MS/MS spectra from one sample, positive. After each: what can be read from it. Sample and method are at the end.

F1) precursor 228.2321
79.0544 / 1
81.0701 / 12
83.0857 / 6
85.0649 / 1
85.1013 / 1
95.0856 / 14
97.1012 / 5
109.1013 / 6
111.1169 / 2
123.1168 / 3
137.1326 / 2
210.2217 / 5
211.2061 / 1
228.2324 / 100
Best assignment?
Likely formula C14H29NO ([M+H]+, ion C14H30NO+). Confidence 0.85. It comes off at 560 s.

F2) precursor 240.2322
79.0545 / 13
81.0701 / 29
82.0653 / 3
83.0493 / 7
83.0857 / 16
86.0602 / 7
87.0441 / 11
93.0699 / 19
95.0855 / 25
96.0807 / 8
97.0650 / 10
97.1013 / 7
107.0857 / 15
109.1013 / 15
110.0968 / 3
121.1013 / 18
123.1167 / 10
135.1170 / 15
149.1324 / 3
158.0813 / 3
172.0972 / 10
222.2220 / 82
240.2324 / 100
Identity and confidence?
Composition C15H30NO+; not identified further. Confidence 0.99. It comes off at 561 s.

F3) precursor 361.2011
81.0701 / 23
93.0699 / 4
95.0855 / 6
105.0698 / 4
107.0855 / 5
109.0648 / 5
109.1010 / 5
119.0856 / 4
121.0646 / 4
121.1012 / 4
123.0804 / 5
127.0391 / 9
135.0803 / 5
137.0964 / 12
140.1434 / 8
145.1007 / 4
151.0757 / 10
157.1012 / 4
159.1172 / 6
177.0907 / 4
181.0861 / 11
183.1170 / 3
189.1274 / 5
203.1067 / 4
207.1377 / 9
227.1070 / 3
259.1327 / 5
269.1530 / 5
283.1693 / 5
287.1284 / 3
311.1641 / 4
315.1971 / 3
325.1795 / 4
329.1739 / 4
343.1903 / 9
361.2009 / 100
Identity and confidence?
Composition C21H29O5+; not identified further. Confidence 1.00. It comes off at 562 s.

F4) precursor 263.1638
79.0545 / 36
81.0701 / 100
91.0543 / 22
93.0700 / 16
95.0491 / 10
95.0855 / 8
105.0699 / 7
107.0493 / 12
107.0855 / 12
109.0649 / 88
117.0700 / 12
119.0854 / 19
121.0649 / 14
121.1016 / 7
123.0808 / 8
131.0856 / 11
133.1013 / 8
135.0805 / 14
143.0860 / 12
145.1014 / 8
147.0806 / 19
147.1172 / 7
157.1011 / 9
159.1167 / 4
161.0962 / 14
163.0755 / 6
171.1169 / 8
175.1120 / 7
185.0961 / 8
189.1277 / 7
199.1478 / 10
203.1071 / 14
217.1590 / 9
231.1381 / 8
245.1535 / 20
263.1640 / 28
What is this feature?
Composition C16H23O3+; not identified further. Confidence 1.00. It comes off at 567 s.

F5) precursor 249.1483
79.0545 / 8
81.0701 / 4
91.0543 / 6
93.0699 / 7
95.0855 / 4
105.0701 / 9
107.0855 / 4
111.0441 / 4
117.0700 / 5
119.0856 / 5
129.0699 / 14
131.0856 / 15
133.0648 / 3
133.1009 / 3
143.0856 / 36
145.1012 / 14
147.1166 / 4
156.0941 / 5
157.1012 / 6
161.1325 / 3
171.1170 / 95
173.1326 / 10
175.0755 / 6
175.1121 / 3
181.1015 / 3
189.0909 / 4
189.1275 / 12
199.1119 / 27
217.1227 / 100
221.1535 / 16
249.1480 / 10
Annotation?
Likely formula C15H20O3 ([M+H]+, ion C15H21O3+). Confidence 0.71. It comes off at 569 s.

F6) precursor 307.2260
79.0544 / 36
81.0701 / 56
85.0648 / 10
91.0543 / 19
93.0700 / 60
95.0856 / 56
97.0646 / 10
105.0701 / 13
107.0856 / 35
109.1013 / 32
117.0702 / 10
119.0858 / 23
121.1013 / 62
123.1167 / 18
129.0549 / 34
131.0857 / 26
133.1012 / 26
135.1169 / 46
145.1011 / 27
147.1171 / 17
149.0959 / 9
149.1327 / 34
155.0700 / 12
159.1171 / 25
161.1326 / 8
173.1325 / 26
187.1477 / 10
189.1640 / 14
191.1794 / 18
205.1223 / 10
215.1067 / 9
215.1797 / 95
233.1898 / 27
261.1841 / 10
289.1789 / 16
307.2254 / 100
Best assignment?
Composition C19H31O3+; not identified further. Confidence 0.96. It comes off at 571 s.

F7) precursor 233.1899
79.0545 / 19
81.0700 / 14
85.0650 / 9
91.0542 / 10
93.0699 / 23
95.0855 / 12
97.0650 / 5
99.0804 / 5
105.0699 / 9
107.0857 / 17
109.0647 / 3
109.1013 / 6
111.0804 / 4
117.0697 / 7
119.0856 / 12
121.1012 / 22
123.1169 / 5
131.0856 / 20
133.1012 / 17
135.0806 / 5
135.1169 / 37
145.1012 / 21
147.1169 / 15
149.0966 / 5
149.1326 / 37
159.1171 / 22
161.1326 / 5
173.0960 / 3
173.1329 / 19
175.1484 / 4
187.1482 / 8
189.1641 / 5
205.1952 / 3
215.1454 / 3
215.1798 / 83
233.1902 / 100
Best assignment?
Composition C16H25O+; not identified further. Confidence 1.00. It comes off at 571 s.

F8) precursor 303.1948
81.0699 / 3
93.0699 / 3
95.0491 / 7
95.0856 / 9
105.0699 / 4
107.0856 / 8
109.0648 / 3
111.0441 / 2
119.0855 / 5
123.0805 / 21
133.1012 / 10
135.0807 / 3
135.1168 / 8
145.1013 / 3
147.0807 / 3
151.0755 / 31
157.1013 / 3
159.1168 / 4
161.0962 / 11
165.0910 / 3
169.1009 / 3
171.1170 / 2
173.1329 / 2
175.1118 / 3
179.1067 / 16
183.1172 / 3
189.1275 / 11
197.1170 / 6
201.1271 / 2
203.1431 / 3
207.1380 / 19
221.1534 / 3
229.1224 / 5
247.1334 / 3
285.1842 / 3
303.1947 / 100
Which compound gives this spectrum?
Composition C19H27O3+; not identified further. Confidence 1.00. It comes off at 573 s.

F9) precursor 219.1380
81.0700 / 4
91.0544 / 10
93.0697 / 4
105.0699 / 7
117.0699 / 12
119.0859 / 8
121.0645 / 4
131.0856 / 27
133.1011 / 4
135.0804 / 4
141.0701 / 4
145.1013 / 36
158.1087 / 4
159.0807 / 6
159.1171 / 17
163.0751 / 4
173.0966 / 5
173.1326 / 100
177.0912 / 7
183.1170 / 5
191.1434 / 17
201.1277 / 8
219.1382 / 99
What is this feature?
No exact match. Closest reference: parthenolide, C=C1C(=O)OC2C1CCC(C)=CCCC1(C)OC21 ([M+H-H2O]+ 231.1380), shifted by -12.0000 (-C). (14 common, 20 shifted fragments) Ion formula C14H19O2+. The scaffold is a hypothesis. It comes off at 574 s.

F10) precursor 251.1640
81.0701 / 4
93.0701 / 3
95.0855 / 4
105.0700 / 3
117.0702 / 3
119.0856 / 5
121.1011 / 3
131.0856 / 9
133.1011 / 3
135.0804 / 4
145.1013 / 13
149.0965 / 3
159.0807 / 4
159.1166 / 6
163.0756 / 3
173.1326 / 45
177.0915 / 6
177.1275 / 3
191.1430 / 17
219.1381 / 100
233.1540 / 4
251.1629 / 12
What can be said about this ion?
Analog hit: Methyl jasmonate | CCC=CCC1C(=O)CCC1CC(=O)OC | [M+H]+ | delta +26.0157 | +C2H2. (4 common, 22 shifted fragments) That gives C15H22O3 ([M+H]+). Probably C2H2 more (two carbons and a double bond); the site is not known. The formula is firmer than the structure. It comes off at 575 s.

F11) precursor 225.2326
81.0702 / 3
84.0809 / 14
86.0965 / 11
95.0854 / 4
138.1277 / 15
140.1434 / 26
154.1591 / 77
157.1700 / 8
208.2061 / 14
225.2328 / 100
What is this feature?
Likely formula C14H28N2 ([M+H]+, ion C14H29N2+). Confidence 0.95. It comes off at 577 s.

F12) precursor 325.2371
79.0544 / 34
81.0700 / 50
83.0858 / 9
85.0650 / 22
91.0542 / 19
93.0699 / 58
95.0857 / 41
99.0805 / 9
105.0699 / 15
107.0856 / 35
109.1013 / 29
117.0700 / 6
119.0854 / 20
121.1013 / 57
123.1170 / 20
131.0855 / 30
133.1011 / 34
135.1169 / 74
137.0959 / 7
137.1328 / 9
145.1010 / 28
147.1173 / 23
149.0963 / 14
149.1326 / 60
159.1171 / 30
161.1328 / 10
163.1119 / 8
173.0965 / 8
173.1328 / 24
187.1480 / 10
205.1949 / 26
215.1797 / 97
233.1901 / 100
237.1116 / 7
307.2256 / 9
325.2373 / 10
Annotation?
Composition C19H33O4+; not identified further. Confidence 1.00. It comes off at 578 s.

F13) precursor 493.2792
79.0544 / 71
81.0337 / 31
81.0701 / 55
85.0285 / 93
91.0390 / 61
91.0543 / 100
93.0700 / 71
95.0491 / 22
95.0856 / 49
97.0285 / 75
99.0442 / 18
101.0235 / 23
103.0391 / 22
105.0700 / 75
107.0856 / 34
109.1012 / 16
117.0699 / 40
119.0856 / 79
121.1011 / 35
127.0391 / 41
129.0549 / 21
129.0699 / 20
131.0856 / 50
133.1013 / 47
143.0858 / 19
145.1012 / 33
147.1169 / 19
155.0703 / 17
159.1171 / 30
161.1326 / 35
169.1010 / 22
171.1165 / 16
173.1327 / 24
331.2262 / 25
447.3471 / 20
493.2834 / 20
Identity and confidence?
Composition C27H41O8+; not identified further. Confidence 0.97. It comes off at 579 s.

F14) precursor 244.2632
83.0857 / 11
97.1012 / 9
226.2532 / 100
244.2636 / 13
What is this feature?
Composition C15H34NO+; not identified further. Confidence 1.00. It comes off at 581 s.

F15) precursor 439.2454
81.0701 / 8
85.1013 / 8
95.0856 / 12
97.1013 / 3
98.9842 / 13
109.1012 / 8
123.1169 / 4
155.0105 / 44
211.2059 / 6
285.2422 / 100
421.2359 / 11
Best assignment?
Composition C20H40O8P+; not identified further. Confidence 0.97. It comes off at 584 s.

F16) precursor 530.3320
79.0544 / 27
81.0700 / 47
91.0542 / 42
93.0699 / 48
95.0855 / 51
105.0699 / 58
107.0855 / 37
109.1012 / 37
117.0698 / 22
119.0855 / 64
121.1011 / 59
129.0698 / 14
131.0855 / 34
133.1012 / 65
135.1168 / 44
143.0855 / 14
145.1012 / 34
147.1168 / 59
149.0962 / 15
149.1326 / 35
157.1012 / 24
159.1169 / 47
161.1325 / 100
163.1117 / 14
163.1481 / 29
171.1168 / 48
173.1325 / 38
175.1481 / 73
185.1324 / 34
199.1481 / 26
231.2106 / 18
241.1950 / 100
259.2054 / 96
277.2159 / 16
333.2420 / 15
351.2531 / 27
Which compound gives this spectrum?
Likely formula C27H44O9 ([M+NH4]+, ion C27H48NO9+). Confidence 0.97. It comes off at 586 s.

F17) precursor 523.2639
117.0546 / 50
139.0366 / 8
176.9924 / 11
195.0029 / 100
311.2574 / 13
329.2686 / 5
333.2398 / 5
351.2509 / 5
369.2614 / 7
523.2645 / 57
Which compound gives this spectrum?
Likely formula C22H45O10P ([M+Na]+, ion C22H45NaO10P+). Likely class: Glycerophospholipids. Confidence 0.98. It comes off at 588 s.

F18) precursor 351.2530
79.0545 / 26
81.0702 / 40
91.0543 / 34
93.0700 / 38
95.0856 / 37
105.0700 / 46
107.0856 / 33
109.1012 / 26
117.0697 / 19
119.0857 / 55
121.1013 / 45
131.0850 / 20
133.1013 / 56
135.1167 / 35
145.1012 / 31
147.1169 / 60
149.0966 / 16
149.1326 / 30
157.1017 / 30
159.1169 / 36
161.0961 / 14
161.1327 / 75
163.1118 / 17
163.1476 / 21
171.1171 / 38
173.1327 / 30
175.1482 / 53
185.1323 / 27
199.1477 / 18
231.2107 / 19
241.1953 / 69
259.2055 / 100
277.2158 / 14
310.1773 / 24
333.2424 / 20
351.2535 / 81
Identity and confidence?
Composition C21H35O4+; not identified further. Confidence 1.00. It comes off at 588 s.

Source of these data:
Source given for the study: environmental samples
Instrument: Q Exactive
Material: seawater dissolved organic matter
Latitude and longitude as deposited: 34.85 N, 121.55 W
Method: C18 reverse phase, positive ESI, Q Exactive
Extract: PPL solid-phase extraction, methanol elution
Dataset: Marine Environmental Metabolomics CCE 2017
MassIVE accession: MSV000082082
